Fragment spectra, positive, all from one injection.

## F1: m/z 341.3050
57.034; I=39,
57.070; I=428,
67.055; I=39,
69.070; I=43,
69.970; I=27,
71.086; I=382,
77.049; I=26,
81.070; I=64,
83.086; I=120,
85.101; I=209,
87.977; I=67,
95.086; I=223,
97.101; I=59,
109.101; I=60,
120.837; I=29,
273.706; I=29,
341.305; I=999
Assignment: Main product ions: 71.086 C5H11+, 57.070 C4H9+. Ion formula C21H41O3+; adduct and structure open. Class: Glycerolipids. (p = 1.00). Retention time: 7.2 min.

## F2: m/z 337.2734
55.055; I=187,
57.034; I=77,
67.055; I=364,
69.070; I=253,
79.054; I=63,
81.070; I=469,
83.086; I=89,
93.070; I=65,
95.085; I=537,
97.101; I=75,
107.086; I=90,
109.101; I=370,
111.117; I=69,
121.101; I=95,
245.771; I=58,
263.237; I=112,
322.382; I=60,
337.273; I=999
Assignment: Fragments: 109.101 C8H13+, 95.085 C7H11+, 81.070 C6H9+. Ion formula C21H37O3+; adduct and structure open. (p = 1.00). Retention time: 7.3 min.

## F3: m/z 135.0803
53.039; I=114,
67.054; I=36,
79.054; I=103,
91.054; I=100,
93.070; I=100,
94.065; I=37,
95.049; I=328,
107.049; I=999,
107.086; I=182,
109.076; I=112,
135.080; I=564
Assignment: Fragments: 107.086 C8H11+, 107.049 C7H7O+, 95.049 C6H7O+, 53.039 C4H5+. Ion formula C9H11O+; adduct and structure open. Class: Phenol ethers. (p = 1.00). Retention time: 7.4 min.

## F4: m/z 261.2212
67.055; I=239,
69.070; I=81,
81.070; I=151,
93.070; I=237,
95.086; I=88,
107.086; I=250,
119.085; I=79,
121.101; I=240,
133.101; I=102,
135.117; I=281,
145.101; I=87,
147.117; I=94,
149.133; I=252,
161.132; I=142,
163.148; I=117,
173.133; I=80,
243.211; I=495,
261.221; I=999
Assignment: Peaks explained: 243.211 C18H27+, 149.133 C11H17+, 135.117 C10H15+, 121.101 C9H13+, 107.086 C8H11+, 67.055 C5H7+. Ion formula C18H29O+; adduct and structure open. Class: Fatty Acyls. (p = 1.00). Retention time: 7.5 min.

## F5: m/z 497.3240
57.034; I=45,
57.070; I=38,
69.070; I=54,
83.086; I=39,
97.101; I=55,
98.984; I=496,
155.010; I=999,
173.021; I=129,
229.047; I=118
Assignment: Assigned ions: 229.047 C6H14O7P+, 173.021 C3H10O6P+, 155.010 C3H8O5P+, 98.984 H4O4P+, 97.101 C7H13+, 69.070 C5H9+. [M+H]+ of LPG O-18:1, C24H49O8P. (p = 0.94). Retention time: 7.5 min.

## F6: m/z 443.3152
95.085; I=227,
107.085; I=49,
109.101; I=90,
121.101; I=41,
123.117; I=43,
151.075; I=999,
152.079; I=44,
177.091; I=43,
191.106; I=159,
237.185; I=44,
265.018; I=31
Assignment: Peaks explained: 191.106 C12H15O2+, 151.075 C9H11O2+, 109.101 C8H13+, 95.085 C7H11+. Ion formula C28H43O4+; adduct and structure open. (p = 1.00). Retention time: 7.6 min.
Ranked candidates for C28H42O4 [M+H]+: CC(=CCCC1(C)CCc2c(C)c(O)cc(C)c2O1)CCC=C(C)CCCC(C)C(=O)O 0.14; COc1cc(C)c2c(c1)CCC(C)(CCC=C(C)CCC=C(C)CCCC(C)C(=O)O)O2 0.13; CC(=CCCC1(C)CCc2cc(O)c(C)c(C)c2O1)CCC=C(C)CCCC(C)C(=O)O (in silico) 0.06; not listed 0.67

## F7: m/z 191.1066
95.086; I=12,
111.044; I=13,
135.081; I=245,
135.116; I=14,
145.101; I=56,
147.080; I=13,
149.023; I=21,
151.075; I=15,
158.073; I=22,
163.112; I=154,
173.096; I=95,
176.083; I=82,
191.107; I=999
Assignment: Peaks explained: 173.096 C12H13O+, 163.112 C11H15O+, 145.101 C11H13+, 135.081 C9H11O+. Ion formula C12H15O2+; adduct and structure open. (p = 1.00). Retention time: 7.6 min.

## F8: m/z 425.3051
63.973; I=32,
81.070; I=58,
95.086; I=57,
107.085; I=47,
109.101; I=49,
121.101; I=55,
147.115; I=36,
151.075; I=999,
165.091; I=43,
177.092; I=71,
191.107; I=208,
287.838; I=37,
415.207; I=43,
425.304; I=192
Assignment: Peaks explained: 191.107 C12H15O2+, 151.075 C9H11O2+, 95.086 C7H11+, 81.070 C6H9+. Ion formula C28H41O3+; adduct and structure open. (p = 0.98). Retention time: 7.6 min.

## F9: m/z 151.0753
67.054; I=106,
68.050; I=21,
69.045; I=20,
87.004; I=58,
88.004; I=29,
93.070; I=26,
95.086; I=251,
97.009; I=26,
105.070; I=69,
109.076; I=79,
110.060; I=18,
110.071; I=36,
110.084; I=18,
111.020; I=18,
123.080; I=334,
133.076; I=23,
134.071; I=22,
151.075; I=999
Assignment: Assigned ions: 123.080 C8H11O+, 95.086 C7H11+, 67.054 C5H7+. Ion formula C9H11O2+; adduct and structure open. (p = 0.99). Retention time: 7.6 min.

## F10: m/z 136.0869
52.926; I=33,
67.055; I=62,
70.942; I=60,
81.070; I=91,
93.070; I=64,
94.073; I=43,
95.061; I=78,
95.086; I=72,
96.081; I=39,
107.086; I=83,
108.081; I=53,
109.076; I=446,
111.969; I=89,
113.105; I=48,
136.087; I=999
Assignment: Assigned ions: 109.076 C6H9N2+, 96.081 C6H10N+, 95.061 C5H7N2+, 81.070 C6H9+, 67.055 C5H7+. Ion C7H10N3+, likely [M+H]+ of C7H9N3; structure open. (p = 0.90). Retention time: 7.7 min.
Ranked candidates for C7H9N3 [M+H]+: 6,7-dihydro-5H-cyclopenta[d]pyrimidin-4-amine, Nc1ncnc2c1CCC2 0.10; 2-(dimethylamino)pent-2-enedinitrile, CN(C)C(C#N)=CCC#N 0.05; not listed 0.85

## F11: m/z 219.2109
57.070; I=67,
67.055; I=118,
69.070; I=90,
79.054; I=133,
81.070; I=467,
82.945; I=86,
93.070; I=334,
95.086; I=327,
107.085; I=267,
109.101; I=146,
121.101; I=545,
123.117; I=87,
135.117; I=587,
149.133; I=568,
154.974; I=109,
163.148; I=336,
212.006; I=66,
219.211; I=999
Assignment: Peaks explained: 149.133 C11H17+, 135.117 C10H15+. Ion formula C16H27+; adduct and structure open. (p = 1.00). Retention time: 7.7 min.

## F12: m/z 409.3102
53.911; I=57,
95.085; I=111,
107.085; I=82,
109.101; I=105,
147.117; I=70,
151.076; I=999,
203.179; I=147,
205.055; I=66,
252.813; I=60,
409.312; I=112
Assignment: Main product ions: 203.179 C15H23+, 151.076 C9H11O2+. Ion formula C28H41O2+; adduct and structure open. (p = 0.97). Retention time: 7.7 min.

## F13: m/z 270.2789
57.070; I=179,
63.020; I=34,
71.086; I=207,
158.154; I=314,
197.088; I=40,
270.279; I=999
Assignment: Fragment formulas: 158.154 C9H20NO+, 71.086 C5H11+, 57.070 C4H9+. Ion C17H36NO+, likely [M+H]+ of C17H35NO; structure open. (p = 0.97). Retention time: 7.8 min.
Ranked candidates for C17H35NO [M+H]+: N,N-bis(2-ethylhexyl)formamide, CCCCC(CC)CN(C=O)CC(CC)CCCC 0.28; N,N-dioctylformamide, CCCCCCCCN(C=O)CCCCCCCC 0.06; N-octylnonanamide, CCCCCCCCNC(=O)CCCCCCCC 0.04; not listed 0.62

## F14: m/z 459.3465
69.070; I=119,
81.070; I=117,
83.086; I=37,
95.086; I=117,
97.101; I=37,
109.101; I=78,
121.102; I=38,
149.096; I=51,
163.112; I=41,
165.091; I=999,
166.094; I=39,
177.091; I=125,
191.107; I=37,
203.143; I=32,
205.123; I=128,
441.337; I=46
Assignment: Ion formula C29H47O4+; adduct and structure open. Class: Prenol lipids. (p = 1.00). Retention time: 7.8 min.

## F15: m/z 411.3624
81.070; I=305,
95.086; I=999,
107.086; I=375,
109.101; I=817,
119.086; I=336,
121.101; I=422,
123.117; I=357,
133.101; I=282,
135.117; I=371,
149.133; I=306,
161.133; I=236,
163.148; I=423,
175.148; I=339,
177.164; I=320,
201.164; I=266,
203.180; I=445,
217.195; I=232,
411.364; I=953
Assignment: Peaks explained: 203.180 C15H23+, 163.148 C12H19+, 121.101 C9H13+, 109.101 C8H13+, 107.086 C8H11+, 95.086 C7H11+. Ion formula C29H47O+; adduct and structure open. Class: Steroids and steroid derivatives. (p = 1.00). Retention time: 7.9 min.

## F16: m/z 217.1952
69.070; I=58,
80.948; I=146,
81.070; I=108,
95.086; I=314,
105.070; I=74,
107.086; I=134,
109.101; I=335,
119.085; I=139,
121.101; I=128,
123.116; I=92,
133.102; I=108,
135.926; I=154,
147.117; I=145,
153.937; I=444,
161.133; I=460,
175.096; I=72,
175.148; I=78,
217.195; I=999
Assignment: Main product ions: 161.133 C12H17+, 147.117 C11H15+, 119.085 C9H11+, 109.101 C8H13+, 107.086 C8H11+, 95.086 C7H11+. Ion formula C16H25+; adduct and structure open. (p = 1.00). Retention time: 7.9 min.

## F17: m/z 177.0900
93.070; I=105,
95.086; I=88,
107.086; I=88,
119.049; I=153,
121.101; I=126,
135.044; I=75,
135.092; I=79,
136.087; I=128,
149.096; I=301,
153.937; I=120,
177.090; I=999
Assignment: Fragments: 149.096 C10H13O+, 121.101 C9H13+, 119.049 C8H7O+, 93.070 C7H9+. Ion formula C11H13O2+; adduct and structure open. (p = 1.00). Retention time: 8.0 min.

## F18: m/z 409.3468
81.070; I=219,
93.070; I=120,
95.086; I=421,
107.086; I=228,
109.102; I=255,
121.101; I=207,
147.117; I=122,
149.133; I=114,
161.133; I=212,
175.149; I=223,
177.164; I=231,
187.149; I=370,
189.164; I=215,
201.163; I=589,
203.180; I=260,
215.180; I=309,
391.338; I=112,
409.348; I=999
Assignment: Peaks explained: 201.163 C15H21+, 95.086 C7H11+. Ion formula C29H45O+; adduct and structure open. (p = 1.00). Retention time: 8.0 min.

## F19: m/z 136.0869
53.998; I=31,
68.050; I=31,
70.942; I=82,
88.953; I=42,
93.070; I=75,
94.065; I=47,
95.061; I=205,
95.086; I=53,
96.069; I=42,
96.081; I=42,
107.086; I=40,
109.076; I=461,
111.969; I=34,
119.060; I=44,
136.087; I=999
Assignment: Fragment formulas: 119.060 C7H7N2+, 109.076 C6H9N2+, 95.061 C5H7N2+, 94.065 C6H8N+. Ion formula C7H10N3+; adduct and structure open. (p = 1.00). Retention time: 8.1 min.

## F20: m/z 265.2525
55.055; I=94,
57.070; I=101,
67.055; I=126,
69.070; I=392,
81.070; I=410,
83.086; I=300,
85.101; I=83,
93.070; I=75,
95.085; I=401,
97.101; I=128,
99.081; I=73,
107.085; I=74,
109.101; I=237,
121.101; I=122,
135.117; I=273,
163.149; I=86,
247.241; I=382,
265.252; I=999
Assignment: Assigned ions: 95.085 C7H11+, 81.070 C6H9+, 69.070 C5H9+. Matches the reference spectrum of FA 18:1: C18H34O2, ion [M+H-H2O]+. Double-bond position and branching are not determined. Belongs to fatty acid. Retention time: 8.3 min.

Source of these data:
Source: Rattus
Acquired on: Q Exactive
Preparation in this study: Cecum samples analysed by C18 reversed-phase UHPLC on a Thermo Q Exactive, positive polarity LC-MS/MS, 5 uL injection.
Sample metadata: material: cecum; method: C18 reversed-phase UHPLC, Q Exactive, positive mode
Data set: SEED - Rat Cecum
